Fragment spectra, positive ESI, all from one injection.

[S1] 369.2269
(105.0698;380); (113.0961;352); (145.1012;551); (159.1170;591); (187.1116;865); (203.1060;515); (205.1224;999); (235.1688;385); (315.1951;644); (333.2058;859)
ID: Ion C20H33O6+, likely [M+H]+ of C20H32O6; structure open. Retention time: 170 s.
Annotated peaks: 333.2058 C20H29O4+ loss of 2 H2O; 315.1951 C20H27O3+ loss of 3 H2O; 235.1688 C15H23O2+; 205.1224 C13H17O2+; 187.1116 C13H15O+; 159.1170 C12H15+; 145.1012 C11H13+; 113.0961 C7H13O+; 105.0698 C8H9+

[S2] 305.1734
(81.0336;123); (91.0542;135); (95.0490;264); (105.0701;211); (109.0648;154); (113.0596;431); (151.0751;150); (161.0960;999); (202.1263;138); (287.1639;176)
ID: The ion is C18H25O4+. Retention time: 160 s.
Annotated peaks: 287.1639 C18H23O3+ loss of H2O; 161.0960 C11H13O+; 151.0751 C9H11O2+; 113.0596 C6H9O2+; 109.0648 C7H9O+; 105.0701 C8H9+; 95.0490 C6H7O+; 91.0542 C7H7+; 81.0336 C5H5O+

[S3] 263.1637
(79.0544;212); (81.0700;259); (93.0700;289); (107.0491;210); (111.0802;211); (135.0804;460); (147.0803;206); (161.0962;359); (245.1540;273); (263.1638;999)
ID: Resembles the [M+H]+ spectrum of 8-[3-oxo-2-[(E)-pent-2-enyl]cyclopenten-1-yl]octanoic acid (CCC=CCC1=C(CCCCCCCC(=O)O)CCC1=O, m/z 293.2111); the precursor differs by -C2H6. Ion C16H23O3+, neutral C16H22O3. Treat the relationship as a lead only. Retention time: 185 s.
Annotated peaks: 263.1638 C16H23O3+ precursor; 245.1540 C16H21O2+ loss of H2O; 161.0962 C11H13O+; 147.0803 C10H11O+; 135.0804 C9H11O+; 107.0491 C7H7O+; 93.0700 C7H9+; 81.0700 C6H9+; 79.0544 C6H7+

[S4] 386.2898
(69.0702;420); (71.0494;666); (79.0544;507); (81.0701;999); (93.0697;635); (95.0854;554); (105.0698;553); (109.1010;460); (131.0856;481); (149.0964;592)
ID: Ion C21H40NO5+, likely [M+NH4]+ of C21H36O5; structure open. Retention time: 188 s.
Annotated peaks: 149.0964 C10H13O+; 131.0856 C10H11+; 109.1010 C8H13+; 105.0698 C8H9+; 95.0854 C7H11+; 93.0697 C7H9+; 81.0701 C6H9+; 79.0544 C6H7+; 71.0494 C4H7O+; 69.0702 C5H9+

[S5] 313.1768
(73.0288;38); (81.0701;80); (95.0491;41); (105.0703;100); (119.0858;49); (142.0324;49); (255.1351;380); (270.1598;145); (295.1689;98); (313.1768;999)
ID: Ion C18H26NaO3+, likely [M+Na]+ of C18H26O3; structure open. Retention time: 178 s.
Annotated peaks: 313.1768 C18H26NaO3+ precursor; 270.1598 C16H23NaO2+•; 255.1351 C15H20NaO2+ loss of C3H6O; 119.0858 C9H11+; 105.0703 C8H9+; 95.0491 C6H7O+; 81.0701 C6H9+; 73.0288 C3H5O2+

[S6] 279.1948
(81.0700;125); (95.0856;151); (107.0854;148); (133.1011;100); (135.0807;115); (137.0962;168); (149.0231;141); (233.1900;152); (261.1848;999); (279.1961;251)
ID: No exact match. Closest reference: FA 18:2;O3 ([M+H-2H2O]+ 293.2111), shifted by -14.0157 (-CH2). That gives C17H27O3+. The scaffold is a hypothesis. Retention time: 186 s.
Annotated peaks: 279.1961 C17H27O3+ precursor; 261.1848 C17H25O2+ loss of H2O; 233.1900 C16H25O+ loss of CH2O2; 137.0962 C9H13O+; 135.0807 C9H11O+; 133.1011 C10H13+; 107.0854 C8H11+; 95.0856 C7H11+; 81.0700 C6H9+

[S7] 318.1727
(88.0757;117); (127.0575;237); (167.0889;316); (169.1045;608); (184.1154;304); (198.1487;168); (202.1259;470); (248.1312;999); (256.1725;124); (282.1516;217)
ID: Ion C15H28NO4S+, likely [M+H]+ of C15H27NO4S; structure open. Class: Carboxylic acids and derivatives. Retention time: 158 s.
Annotated peaks: 282.1516 C15H24NO2S+ loss of 2 H2O; 256.1725 C14H26NOS+ loss of CH2O3; 248.1312 C11H22NO3S+ loss of C4H6O; 202.1259 C10H20NOS+; 198.1487 C11H20NO2+; 184.1154 C10H18NS+; 169.1045 C10H17S+; 167.0889 C10H15S+; 127.0575 C7H11S+; 88.0757 C4H10NO+

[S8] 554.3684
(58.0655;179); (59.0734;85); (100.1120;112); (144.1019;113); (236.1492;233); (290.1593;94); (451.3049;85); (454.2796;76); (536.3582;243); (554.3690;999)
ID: Ion C30H52NO8+, likely [M+H]+ of C30H51NO8; structure open. Retention time: 201 s.
Annotated peaks: 554.3690 C30H52NO8+ precursor; 536.3582 C30H50NO7+ loss of H2O; 454.2796 C24H40NO7+; 451.3049 C26H43O6+; 290.1593 C13H24NO6+; 236.1492 C10H22NO5+; 144.1019 C7H14NO2+; 100.1120 C6H14N+; 58.0655 C3H8N+

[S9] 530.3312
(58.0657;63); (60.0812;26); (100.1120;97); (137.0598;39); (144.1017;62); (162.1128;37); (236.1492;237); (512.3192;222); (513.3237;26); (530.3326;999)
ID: Tentative composition C27H48NO9+. Another ion of the same compound would help confirm this. Retention time: 175 s.
Annotated peaks: 530.3326 C27H48NO9+ precursor; 512.3192 C27H46NO8+ loss of H2O; 236.1492 C10H22NO5+; 162.1128 C7H16NO3+; 144.1017 C7H14NO2+; 137.0598 C8H9O2+; 100.1120 C6H14N+; 60.0812 C3H10N+; 58.0657 C3H8N+

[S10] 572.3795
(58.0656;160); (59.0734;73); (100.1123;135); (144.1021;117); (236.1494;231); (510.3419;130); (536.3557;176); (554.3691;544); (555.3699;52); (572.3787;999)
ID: Tentative composition C30H54NO9+. Retention time: 168 s.
Annotated peaks: 572.3787 C30H54NO9+ precursor; 554.3691 C30H52NO8+ loss of H2O; 536.3557 C30H50NO7+ loss of 2 H2O; 510.3419 C28H48NO7+ loss of C2H6O2; 236.1494 C10H22NO5+; 144.1021 C7H14NO2+; 100.1123 C6H14N+; 58.0656 C3H8N+

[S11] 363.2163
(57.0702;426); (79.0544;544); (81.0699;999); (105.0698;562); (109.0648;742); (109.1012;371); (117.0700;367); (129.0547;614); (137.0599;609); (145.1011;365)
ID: Ion C21H31O5+, likely [M+H]+ of C21H30O5; structure open. Retention time: 166 s.
Annotated peaks: 145.1011 C11H13+; 137.0599 C8H9O2+; 129.0547 C6H9O3+; 117.0700 C9H9+; 109.1012 C8H13+; 109.0648 C7H9O+; 105.0698 C8H9+; 81.0699 C6H9+; 79.0544 C6H7+; 57.0702 C4H9+

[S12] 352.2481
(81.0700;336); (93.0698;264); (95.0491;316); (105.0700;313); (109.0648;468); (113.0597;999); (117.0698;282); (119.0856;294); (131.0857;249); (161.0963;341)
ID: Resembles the [M+NH4]+ spectrum of 7-ethenyl-1,4a,7-trimethyl-3,4,4b,5,6,9,10,10a-octahydro-2H-phenanthrene-1-carboxylic acid (C=CC1(C)C=C2CCC3C(C)(C(=O)O)CCCC3(C)C2CC1, m/z 320.2584); the precursor differs by +O2. Ion C20H34NO4+, neutral C20H30O4. The formula is firmer than the structure. Retention time: 204 s.
Annotated peaks: 131.0857 C10H11+; 119.0856 C9H11+; 117.0698 C9H9+; 113.0597 C6H9O2+; 109.0648 C7H9O+; 105.0700 C8H9+; 95.0491 C6H7O+; 93.0698 C7H9+; 81.0700 C6H9+

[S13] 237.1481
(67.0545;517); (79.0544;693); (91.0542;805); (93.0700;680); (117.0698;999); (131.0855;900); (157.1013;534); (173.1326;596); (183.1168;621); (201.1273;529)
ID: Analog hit: Jasmonic acid | CCC=CCC1C(=O)CCC1CC(=O)O | [M+H]+ | delta +26.0157 | +C2H2. Formula C14H20O3, [M+H]+. The scaffold is a hypothesis. Retention time: 196 s.
Annotated peaks: 173.1326 C13H17+ loss of CH2O2 + H2O; 157.1013 C12H13+ loss of C2H8O3; 131.0855 C10H11+; 117.0698 C9H9+; 93.0700 C7H9+; 91.0542 C7H7+; 79.0544 C6H7+; 67.0545 C5H7+

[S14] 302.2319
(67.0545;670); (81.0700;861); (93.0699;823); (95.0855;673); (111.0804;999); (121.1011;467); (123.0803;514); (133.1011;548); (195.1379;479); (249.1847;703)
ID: Ion C16H32NO4+, likely [M+NH4]+ of C16H28O4; structure open. Retention time: 206 s.
Annotated peaks: 249.1847 C16H25O2+ loss of 2 H2O + NH3; 133.1011 C10H13+; 123.0803 C8H11O+; 121.1011 C9H13+; 111.0804 C7H11O+; 95.0855 C7H11+; 93.0699 C7H9+; 81.0700 C6H9+; 67.0545 C5H7+

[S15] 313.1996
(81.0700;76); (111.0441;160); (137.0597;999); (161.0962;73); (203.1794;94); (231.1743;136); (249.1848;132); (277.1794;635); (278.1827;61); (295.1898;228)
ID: The ion is C17H29O5+. Retention time: 210 s.
Annotated peaks: 295.1898 C17H27O4+ loss of H2O; 277.1794 C17H25O3+ loss of 2 H2O; 249.1848 C16H25O2+ loss of CH2O2 + H2O; 231.1743 C16H23O+ loss of CH6O4; 203.1794 C15H23+; 161.0962 C11H13O+; 137.0597 C8H9O2+; 111.0441 C6H7O2+; 81.0700 C6H9+

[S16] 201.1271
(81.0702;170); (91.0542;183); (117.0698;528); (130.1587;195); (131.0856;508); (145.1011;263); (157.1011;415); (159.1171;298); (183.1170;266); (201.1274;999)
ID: The ion is C14H17O+. Retention time: 212 s.
Annotated peaks: 201.1274 C14H17O+ precursor; 183.1170 C14H15+ loss of H2O; 159.1171 C12H15+ loss of C2H2O; 157.1011 C12H13+ loss of C2H4O; 145.1011 C11H13+ loss of C3H4O; 131.0856 C10H11+ loss of C4H6O; 117.0698 C9H9+ loss of C5H8O; 91.0542 C7H7+; 81.0702 C6H9+

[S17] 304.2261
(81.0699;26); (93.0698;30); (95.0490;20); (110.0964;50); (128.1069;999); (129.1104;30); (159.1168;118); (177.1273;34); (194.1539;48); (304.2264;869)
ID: The ion is C19H30NO2+. Retention time: 175 s.
Annotated peaks: 304.2264 C19H30NO2+ precursor; 194.1539 C12H20NO+; 159.1168 C12H15+; 128.1069 C7H14NO+; 110.0964 C7H12N+

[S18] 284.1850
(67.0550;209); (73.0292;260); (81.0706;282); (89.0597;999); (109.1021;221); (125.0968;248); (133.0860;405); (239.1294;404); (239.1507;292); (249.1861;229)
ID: The ion is C15H26NO4+. Retention time: 159 s.
Annotated peaks: 239.1507 C13H21NO3+•; 125.0968 C8H13O+; 109.1021 C8H13+; 81.0706 C6H9+; 73.0292 C3H5O2+; 67.0550 C5H7+

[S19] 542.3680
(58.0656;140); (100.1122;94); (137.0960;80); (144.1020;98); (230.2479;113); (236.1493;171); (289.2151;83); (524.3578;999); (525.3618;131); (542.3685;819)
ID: Tentative composition C29H52NO8+. Retention time: 209 s.
Annotated peaks: 542.3685 C29H52NO8+ precursor; 524.3578 C29H50NO7+ loss of H2O; 289.2151 C19H29O2+; 236.1493 C10H22NO5+; 230.2479 C14H32NO+; 144.1020 C7H14NO2+; 137.0960 C9H13O+; 100.1122 C6H14N+; 58.0656 C3H8N+

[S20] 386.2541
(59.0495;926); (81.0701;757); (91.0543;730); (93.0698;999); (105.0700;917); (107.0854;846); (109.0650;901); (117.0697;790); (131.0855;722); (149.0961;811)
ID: The ion is C20H36NO6+. Retention time: 165 s.
Annotated peaks: 149.0961 C10H13O+; 131.0855 C10H11+; 117.0697 C9H9+; 109.0650 C7H9O+; 107.0854 C8H11+; 105.0700 C8H9+; 93.0698 C7H9+; 91.0543 C7H7+; 81.0701 C6H9+; 59.0495 C3H7O+

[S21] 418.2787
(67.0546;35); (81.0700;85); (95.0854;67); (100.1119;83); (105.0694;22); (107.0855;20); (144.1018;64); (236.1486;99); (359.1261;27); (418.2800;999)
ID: Tentative composition C21H40NO7+. Retention time: 156 s.
Annotated peaks: 418.2800 C21H40NO7+ precursor; 236.1486 C10H22NO5+; 144.1018 C7H14NO2+; 107.0855 C8H11+; 105.0694 C8H9+; 100.1119 C6H14N+; 95.0854 C7H11+; 81.0700 C6H9+; 67.0546 C5H7+

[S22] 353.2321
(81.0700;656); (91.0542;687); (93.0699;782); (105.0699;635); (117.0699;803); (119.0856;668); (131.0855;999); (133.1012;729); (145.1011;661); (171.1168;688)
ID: Ion C20H33O5+, likely [M+H]+ of C20H32O5; structure open. Retention time: 179 s.
Annotated peaks: 171.1168 C13H15+; 145.1011 C11H13+; 133.1012 C10H13+; 131.0855 C10H11+; 119.0856 C9H11+; 117.0699 C9H9+; 105.0699 C8H9+; 93.0699 C7H9+; 91.0542 C7H7+; 81.0700 C6H9+

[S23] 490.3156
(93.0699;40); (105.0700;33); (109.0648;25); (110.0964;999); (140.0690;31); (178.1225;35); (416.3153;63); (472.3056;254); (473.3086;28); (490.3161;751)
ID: The ion is C28H44NO6+. Retention time: 176 s.
Annotated peaks: 490.3161 C28H44NO6+ precursor; 472.3056 C28H42NO5+ loss of H2O; 416.3153 C26H42NO3+ loss of C2H2O3; 110.0964 C7H12N+; 93.0699 C7H9+

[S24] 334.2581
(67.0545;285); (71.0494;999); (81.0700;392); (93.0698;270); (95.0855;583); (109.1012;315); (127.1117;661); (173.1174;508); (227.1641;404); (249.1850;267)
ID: Ion C17H36NO5+, likely [M+NH4]+ of C17H32O5; structure open. Retention time: 181 s.
Annotated peaks: 249.1850 C16H25O2+ loss of CH11NO3; 173.1174 C9H17O3+; 127.1117 C8H15O+; 109.1012 C8H13+; 95.0855 C7H11+; 93.0698 C7H9+; 81.0700 C6H9+; 71.0494 C4H7O+; 67.0545 C5H7+

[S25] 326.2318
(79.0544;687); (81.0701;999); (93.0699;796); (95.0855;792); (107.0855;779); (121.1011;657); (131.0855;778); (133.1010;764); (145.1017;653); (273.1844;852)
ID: The ion is C18H32NO4+. Retention time: 193 s.
Annotated peaks: 273.1844 C18H25O2+ loss of 2 H2O + NH3; 145.1017 C11H13+; 133.1010 C10H13+; 131.0855 C10H11+; 121.1011 C9H13+; 107.0855 C8H11+; 95.0855 C7H11+; 93.0699 C7H9+; 81.0701 C6H9+; 79.0544 C6H7+

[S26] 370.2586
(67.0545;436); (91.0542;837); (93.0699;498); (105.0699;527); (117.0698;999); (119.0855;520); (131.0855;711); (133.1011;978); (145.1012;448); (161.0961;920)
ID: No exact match. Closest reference: 7-hydroxy-1,4a-dimethyl-9-oxo-7-propan-2-yl-2,3,4,4b,5,6,10,10a-octahydrophenanthrene-1-carboxylic acid, CC(C)C1(O)C=C2C(=O)CC3C(C)(C(=O)O)CCCC3(C)C2CC1 ([M+NH4]+ 352.2482), shifted by +18.0106 (+H2O). That gives C20H36NO5+. The scaffold is a hypothesis. Retention time: 189 s.
Annotated peaks: 161.0961 C11H13O+; 145.1012 C11H13+; 133.1011 C10H13+; 131.0855 C10H11+; 119.0855 C9H11+; 117.0698 C9H9+; 105.0699 C8H9+; 93.0699 C7H9+; 91.0542 C7H7+; 67.0545 C5H7+

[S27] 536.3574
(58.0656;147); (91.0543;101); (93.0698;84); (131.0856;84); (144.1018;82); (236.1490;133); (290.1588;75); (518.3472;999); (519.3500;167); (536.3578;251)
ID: Ion C30H50NO7+, likely [M+H]+ of C30H49NO7; structure open. Retention time: 212 s.
Annotated peaks: 536.3578 C30H50NO7+ precursor; 518.3472 C30H48NO6+ loss of H2O; 290.1588 C13H24NO6+; 236.1490 C10H22NO5+; 144.1018 C7H14NO2+; 131.0856 C10H11+; 93.0698 C7H9+; 91.0543 C7H7+; 58.0656 C3H8N+

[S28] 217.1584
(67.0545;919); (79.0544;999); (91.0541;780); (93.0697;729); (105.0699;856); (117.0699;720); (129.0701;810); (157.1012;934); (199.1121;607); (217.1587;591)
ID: The ion is C15H21O+. Retention time: 190 s.
Annotated peaks: 217.1587 C15H21O+ precursor; 157.1012 C12H13+ loss of C3H8O; 129.0701 C10H9+ loss of C5H12O; 117.0699 C9H9+; 105.0699 C8H9+; 93.0697 C7H9+; 91.0541 C7H7+; 79.0544 C6H7+; 67.0545 C5H7+

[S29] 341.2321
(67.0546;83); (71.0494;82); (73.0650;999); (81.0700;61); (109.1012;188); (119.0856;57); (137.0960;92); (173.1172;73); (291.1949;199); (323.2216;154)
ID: The ion is C19H33O5+. Another ion of the same compound would help confirm this. Retention time: 203 s.
Annotated peaks: 323.2216 C19H31O4+ loss of H2O; 291.1949 C18H27O3+ loss of CH6O2; 173.1172 C9H17O3+; 137.0960 C9H13O+; 119.0856 C9H11+; 109.1012 C8H13+; 81.0700 C6H9+; 73.0650 C4H9O+; 71.0494 C4H7O+; 67.0546 C5H7+

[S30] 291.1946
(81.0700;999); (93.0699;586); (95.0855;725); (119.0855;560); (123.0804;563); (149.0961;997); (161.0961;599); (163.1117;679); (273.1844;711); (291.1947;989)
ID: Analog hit: FA 18:3;O2 | [M+H-H2O]+ | delta -2.0157 | -H2. That gives C18H27O3+. Treat the relationship as a lead only. Retention time: 214 s.
Annotated peaks: 291.1947 C18H27O3+ precursor; 273.1844 C18H25O2+ loss of H2O; 163.1117 C11H15O+; 161.0961 C11H13O+; 149.0961 C10H13O+; 123.0804 C8H11O+; 119.0855 C9H11+; 95.0855 C7H11+; 93.0699 C7H9+; 81.0700 C6H9+

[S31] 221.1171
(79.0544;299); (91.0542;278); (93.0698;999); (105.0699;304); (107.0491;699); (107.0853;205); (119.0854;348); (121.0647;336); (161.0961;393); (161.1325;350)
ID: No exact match. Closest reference: 12,15-dihydroxy-7-methyl-8-oxabicyclo[11.3.0]hexadeca-2,10-dien-9-one, CC1CCCC=CC2CC(O)CC2C(O)C=CC(=O)O1 ([M+H-H2O]+ 263.1642), shifted by -42.0470 (-C3H6). That gives C13H17O3+. The link is tentative. Retention time: 213 s.
Annotated peaks: 121.0647 C8H9O+; 119.0854 C9H11+; 107.0853 C8H11+; 107.0491 C7H7O+; 105.0699 C8H9+; 93.0698 C7H9+; 91.0542 C7H7+; 79.0544 C6H7+

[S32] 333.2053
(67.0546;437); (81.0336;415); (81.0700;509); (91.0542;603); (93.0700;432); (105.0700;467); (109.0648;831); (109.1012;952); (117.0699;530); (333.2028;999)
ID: [M+H]+ of C20H28O4. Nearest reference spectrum 5-[2-(furan-3-yl)ethyl]-8-hydroxy-5,6,8a-trimethyl-3,4,4a,6,7,8-hexahydronaphthalene-1-carboxylic acid, CC1CC(O)C2(C)C(C(=O)O)=CCCC2C1(C)CCc1ccoc1; the fit is partial, so an isomer is as likely. Retention time: 198 s.
Annotated peaks: 333.2028 C20H29O4+ precursor; 117.0699 C9H9+; 109.1012 C8H13+; 109.0648 C7H9O+; 105.0700 C8H9+; 93.0700 C7H9+; 91.0542 C7H7+; 81.0700 C6H9+; 81.0336 C5H5O+; 67.0546 C5H7+

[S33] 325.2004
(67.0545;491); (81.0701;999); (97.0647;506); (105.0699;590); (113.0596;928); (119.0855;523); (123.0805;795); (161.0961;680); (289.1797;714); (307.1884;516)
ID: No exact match. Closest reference: FA 18:2;O3 ([M+H-H2O]+ 311.2217), shifted by +13.9793 (+O -H2). That gives C18H29O5+. The formula is firmer than the structure. Retention time: 185 s.
Annotated peaks: 289.1797 C18H25O3+ loss of 2 H2O; 161.0961 C11H13O+; 123.0805 C8H11O+; 119.0855 C9H11+; 105.0699 C8H9+; 97.0647 C6H9O+; 81.0701 C6H9+; 67.0545 C5H7+

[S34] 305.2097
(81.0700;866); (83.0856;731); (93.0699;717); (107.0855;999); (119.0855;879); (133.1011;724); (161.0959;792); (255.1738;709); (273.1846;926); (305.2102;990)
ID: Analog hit: FA 18:3;O2 | [M+H-H2O]+ | delta +12.0000 | +C. Ion formula C19H29O3+. The formula is firmer than the structure. Retention time: 196 s.
Annotated peaks: 305.2102 C19H29O3+ precursor; 161.0959 C11H13O+; 133.1011 C10H13+; 119.0855 C9H11+; 107.0855 C8H11+; 93.0699 C7H9+; 83.0856 C6H11+; 81.0700 C6H9+

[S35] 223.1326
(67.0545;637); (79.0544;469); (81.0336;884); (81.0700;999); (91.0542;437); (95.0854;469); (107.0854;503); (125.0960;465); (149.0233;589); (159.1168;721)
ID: The ion is C13H19O3+. Retention time: 193 s.
Annotated peaks: 159.1168 C12H15+ loss of CH2O2 + H2O; 125.0960 C8H13O+ loss of C5H6O2; 107.0854 C8H11+; 95.0854 C7H11+; 91.0542 C7H7+; 81.0700 C6H9+; 81.0336 C5H5O+; 79.0544 C6H7+; 67.0545 C5H7+

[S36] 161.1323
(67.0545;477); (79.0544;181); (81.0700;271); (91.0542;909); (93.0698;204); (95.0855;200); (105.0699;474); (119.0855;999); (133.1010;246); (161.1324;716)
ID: The ion is C12H17+. Retention time: 207 s.
Annotated peaks: 161.1324 C12H17+ precursor; 133.1010 C10H13+ loss of C2H4; 119.0855 C9H11+ loss of C3H6; 105.0699 C8H9+ loss of C4H8; 95.0855 C7H11+ loss of C5H6; 93.0698 C7H9+ loss of C5H8; 91.0542 C7H7+ loss of C5H10; 81.0700 C6H9+ loss of C6H8; 79.0544 C6H7+ loss of C6H10; 67.0545 C5H7+ loss of C7H10

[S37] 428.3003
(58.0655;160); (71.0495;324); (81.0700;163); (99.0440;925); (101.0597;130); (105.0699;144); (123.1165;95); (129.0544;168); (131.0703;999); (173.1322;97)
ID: Ion C23H42NO6+, likely [M+NH4]+ of C23H38O6; structure open. Retention time: 190 s.
Annotated peaks: 173.1322 C13H17+; 131.0703 C6H11O3+; 129.0544 C6H9O3+; 123.1165 C9H15+; 105.0699 C8H9+; 101.0597 C5H9O2+; 99.0440 C5H7O2+; 81.0700 C6H9+; 71.0495 C4H7O+

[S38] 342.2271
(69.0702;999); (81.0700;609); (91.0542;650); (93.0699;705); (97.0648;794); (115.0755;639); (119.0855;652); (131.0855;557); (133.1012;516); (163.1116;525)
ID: Ion C18H32NO5+, likely [M+NH4]+ of C18H28O5; structure open. Retention time: 188 s.
Annotated peaks: 163.1116 C11H15O+; 133.1012 C10H13+; 131.0855 C10H11+; 119.0855 C9H11+; 115.0755 C6H11O2+; 97.0648 C6H9O+; 93.0699 C7H9+; 91.0542 C7H7+; 81.0700 C6H9+; 69.0702 C5H9+

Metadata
Source given for the study: environmental samples
Mass spectrometer: Q Exactive
Preparation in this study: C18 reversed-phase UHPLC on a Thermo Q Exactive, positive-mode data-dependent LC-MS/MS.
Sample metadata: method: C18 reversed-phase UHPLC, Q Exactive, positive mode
Dataset: EMP 500 Metabolomics
